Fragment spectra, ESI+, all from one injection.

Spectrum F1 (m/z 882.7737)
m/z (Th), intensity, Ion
91.054, 2, 
93.070, 3, 
95.085, 15, 
97.101, 3, 
105.070, 2, 
107.085, 4, 
109.101, 10, C8H13+
119.085, 2, C9H11+
121.101, 4, 
123.117, 5, C9H15+
135.117, 2, C10H15+
137.132, 3, C10H17+
139.112, 2, 
147.117, 2, 
239.237, 5, 
245.226, 5, C18H29+
261.221, 2, 
263.237, 9, C18H31O+
279.232, 2, 
313.274, 10, C19H37O3+
479.375, 2, 
481.390, 2, 
547.473, 4, 
551.504, 100, C35H67O4+
575.503, 84, 
577.521, 3, C37H69O4+
591.498, 53, 
599.504, 3, 
600.507, 5, 
603.533, 3, 
882.761, 19, 
ID: [M+NH4]+ of C53H100O8. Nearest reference: TG 50:1;O2; the fit is partial. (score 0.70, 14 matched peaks). Observed at 10.7 min. Collision energy 35.

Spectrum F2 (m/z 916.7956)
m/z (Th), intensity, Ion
93.070, 12, 
95.085, 15, 
97.101, 5, C7H13+
105.070, 4, 
107.085, 9, 
109.101, 10, 
119.085, 5, 
121.101, 15, 
131.085, 5, 
133.101, 5, 
135.117, 17, C10H15+
145.101, 5, C11H13+
149.132, 11, C11H17+
161.132, 5, 
163.148, 6, C12H19+
173.133, 4, 
179.143, 15, 
243.211, 17, C18H27+
247.242, 4, C18H31+
261.221, 39, C18H29O+
265.252, 7, C18H33O+
277.216, 14, 
317.247, 9, C21H33O2+
339.290, 17, C21H39O3+
525.467, 9, 
577.520, 14, 
589.483, 13, C37H65O5+
599.504, 100, C39H67O4+
601.520, 10, C39H69O4+
603.535, 72, 
605.542, 4, 
615.499, 18, 
616.502, 9, 
617.509, 15, 
863.749, 16, C57H99O5+ loss of 2 H2O + NH3
881.759, 48, C57H101O6+ loss of H2O + NH3
ID: Tentative: TG 54:4;O (C57H102O7, [M+NH4]+). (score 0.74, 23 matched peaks). Observed at 10.7 min. Collision energy 35.

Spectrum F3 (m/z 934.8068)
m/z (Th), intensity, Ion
95.085, 17, C7H11+
97.101, 6, C7H13+
107.085, 6, C8H11+
109.101, 12, C8H13+
111.117, 2, 
119.085, 3, 
121.101, 11, 
123.117, 5, C9H15+
125.096, 2, 
133.101, 4, 
135.117, 9, C10H15+
147.116, 2, 
149.132, 5, C11H17+
163.148, 3, 
245.226, 4, 
247.242, 4, 
263.237, 8, C18H31O+
265.253, 11, C18H33O+
279.232, 4, C18H31O2+
339.290, 13, C21H39O3+
489.394, 4, C31H53O4+
493.389, 3, 
507.405, 6, C31H55O5+
545.493, 2, 
577.518, 2, 
601.519, 100, C39H69O4+
603.535, 94, C39H71O4+
617.514, 54, C39H69O5+
757.635, 2, 
771.648, 3, 
865.762, 3, 
883.775, 14, 
ID: Likely formula C57H104O8 ([M+NH4]+, ion C57H108NO8+). Confidence 0.96. Observed at 10.7 min. Collision energy 35.

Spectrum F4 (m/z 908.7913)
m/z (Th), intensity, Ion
93.070, 8, C7H9+
95.085, 26, C7H11+
97.101, 7, C7H13+
105.070, 3, 
107.085, 7, C8H11+
109.101, 16, C8H13+
111.117, 2, 
119.085, 3, 
121.101, 9, 
123.117, 8, C9H15+
125.096, 3, 
133.101, 4, 
135.117, 8, C10H15+
137.132, 3, 
139.112, 3, 
147.117, 3, 
149.132, 6, C11H17+
161.132, 3, 
163.148, 4, C12H19+
239.237, 3, 
245.226, 4, C18H29+
247.242, 2, 
263.237, 12, C18H31O+
265.253, 8, C18H33O+
279.232, 4, 
313.274, 9, C19H37O3+
339.290, 7, C21H39O3+
467.374, 2, 
481.390, 3, 
575.504, 47, C37H67O4+
577.519, 100, C37H69O4+
591.499, 26, C37H67O5+
601.519, 66, 
617.514, 33, 
745.634, 3, 
857.759, 9, 
ID: Tentative composition C55H106NO8+. Observed at 10.7 min. Collision energy 35.

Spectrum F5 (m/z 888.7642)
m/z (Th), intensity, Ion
93.070, 8, C7H9+
95.049, 4, 
95.085, 12, C7H11+
97.101, 3, 
105.070, 4, C8H9+
107.085, 9, C8H11+
109.101, 8, C8H13+
119.085, 3, 
121.101, 10, 
123.117, 2, 
133.101, 4, 
135.117, 10, C10H15+
147.117, 5, C11H15+
149.132, 5, C11H17+
151.112, 7, C10H15O+
159.117, 2, 
161.133, 7, C12H17+
163.148, 3, 
179.143, 28, C12H19O+
241.195, 3, 
259.205, 3, 
265.253, 2, 
277.216, 88, C18H29O2+
279.232, 3, 
295.228, 3, 
313.273, 3, 
339.290, 6, C21H39O3+
351.253, 2, 
573.487, 5, C37H65O4+
575.503, 26, C37H67O4+
577.519, 89, C37H69O4+
589.483, 98, C37H65O5+
591.497, 7, C37H67O5+
603.534, 5, C39H71O4+
615.498, 100, C39H67O5+
617.514, 14, C39H69O5+
ID: Likely formula C55H98O7 ([M+NH4]+, ion C55H102NO7+). Class: Glycerolipids. Confidence 1.00. Observed at 10.7 min. Collision energy 35.

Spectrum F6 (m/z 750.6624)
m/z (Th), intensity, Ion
85.101, 5, C6H13+
89.060, 11, 
95.085, 19, C7H11+
97.101, 4, C7H13+
109.101, 15, C8H13+
121.101, 10, 
123.117, 6, C9H15+
133.086, 6, 
135.117, 11, C10H15+
177.112, 4, 
229.030, 5, 
242.094, 4, 
259.197, 4, 
265.251, 5, C18H33O+
268.219, 4, 
311.261, 5, 
322.391, 4, 
341.693, 5, 
448.282, 5, 
451.379, 100, C28H51O4+
453.395, 23, C28H53O4+
463.379, 7, C29H51O4+
465.395, 34, C29H53O4+
479.411, 31, C30H55O4+
491.410, 12, C31H55O4+
493.426, 8, C31H57O4+
505.426, 7, C32H57O4+
507.441, 23, C32H59O4+
521.459, 7, 
533.458, 16, C34H61O4+
535.473, 7, C34H63O4+
547.473, 10, C35H63O4+
561.491, 7, 
575.504, 16, C37H67O4+ loss of C9H21NO2
589.520, 15, C38H69O4+ loss of C8H19NO2
603.535, 34, C39H71O4+ loss of C7H17NO2
ID: Level 3: TG 43:2 | C46H84O6 | [M+NH4]+. Observed at 10.7 min. Collision energy 35.

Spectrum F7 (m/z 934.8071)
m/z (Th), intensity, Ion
95.085, 14, C7H11+
97.101, 4, C7H13+
107.085, 4, C8H11+
109.101, 9, C8H13+
121.101, 8, 
123.116, 3, 
125.096, 3, 
133.101, 2, 
135.116, 8, C10H15+
149.132, 4, C11H17+
163.148, 2, 
245.226, 4, 
247.242, 3, 
263.237, 9, C18H31O+
265.252, 8, C18H33O+
279.231, 3, 
339.290, 14, C21H39O3+
475.378, 3, 
493.389, 4, C30H53O5+
507.404, 3, 
527.482, 2, 
577.520, 2, 
599.504, 3, 
601.519, 100, C39H69O4+
603.535, 98, C39H71O4+
605.550, 2, 
617.514, 47, C39H69O5+
757.635, 4, 
865.764, 4, 
883.775, 17, 
ID: Likely formula C57H104O8 ([M+NH4]+, ion C57H108NO8+). Class: Glycerolipids. Confidence 0.96. Observed at 10.8 min. Collision energy 35.

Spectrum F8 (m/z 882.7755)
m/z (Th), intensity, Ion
93.070, 3, 
95.085, 14, 
97.101, 3, 
109.101, 8, C8H13+
123.116, 4, C9H15+
125.096, 5, C8H13O+
137.132, 2, C10H17+
239.237, 4, 
245.226, 4, C18H29+
263.237, 8, C18H31O+
313.274, 11, C19H37O3+
479.373, 2, 
547.472, 7, 
551.503, 100, C35H67O4+
563.467, 3, 
575.503, 64, 
577.519, 2, C37H69O4+
579.535, 4, 
591.498, 32, 
603.535, 3, 
ID: [M+NH4]+ of C53H100O8. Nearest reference: TG 50:1;O2; the fit is partial. (triacylglycerol). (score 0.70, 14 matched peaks). Observed at 10.8 min. Collision energy 35.

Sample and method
Species: Homo sapiens
Mass spectrometer: Obitrap ID-X Tribrid
Decomposition stage: Fresh
Clinical group: deceased body donor
Time: 2-10 days (fresh, pre-placement)
Material: tibial bone
Method: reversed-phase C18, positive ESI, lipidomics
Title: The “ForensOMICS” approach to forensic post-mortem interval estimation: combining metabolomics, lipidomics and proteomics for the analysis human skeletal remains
